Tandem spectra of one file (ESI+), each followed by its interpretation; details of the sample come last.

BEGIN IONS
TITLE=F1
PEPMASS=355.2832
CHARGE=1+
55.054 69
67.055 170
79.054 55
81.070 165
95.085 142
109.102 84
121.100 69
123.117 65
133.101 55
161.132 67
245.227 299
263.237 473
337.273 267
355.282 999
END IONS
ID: Level 3: C21H38O4 | [M+H]+ | MG 18:2 or isomer. The chain is known only by its carbons and double bonds. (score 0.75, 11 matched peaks).
Fragment ions: 79.054 = C6H7+; 81.070 = C6H9+; 95.085 = C7H11+; 109.102 = C8H13+; 123.117 = C9H15+; 133.101 = C10H13+; 161.132 = C12H17+ loss of C9H22O4; 245.227 = C18H29+ loss of C3H10O4; 263.237 = C18H31O+ loss of C3H8O3; 337.273 = C21H37O3+ loss of H2O; 355.282 = precursor

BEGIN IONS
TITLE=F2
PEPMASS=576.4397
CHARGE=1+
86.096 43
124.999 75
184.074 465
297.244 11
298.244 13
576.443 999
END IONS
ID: Composition C31H63NO6P+; not identified further.
Fragment ions: 86.096 = C5H12N+; 124.999 = C2H6O4P+; 184.074 = C5H15NO4P+; 576.443 = precursor

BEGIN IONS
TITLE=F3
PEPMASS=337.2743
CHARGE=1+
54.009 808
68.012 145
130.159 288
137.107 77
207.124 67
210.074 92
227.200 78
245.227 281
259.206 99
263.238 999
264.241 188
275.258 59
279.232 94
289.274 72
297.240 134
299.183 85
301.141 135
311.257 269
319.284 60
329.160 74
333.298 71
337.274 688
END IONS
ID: Composition C21H37O3+; not identified further.
Fragment ions: 227.200 = C14H27O2+ loss of C7H10O; 245.227 = C18H29+ loss of C3H8O3; 259.206 = C18H27O+ loss of C3H10O2; 263.238 = C18H31O+ loss of C3H6O2; 279.232 = C18H31O2+ loss of C3H6O; 337.274 = precursor
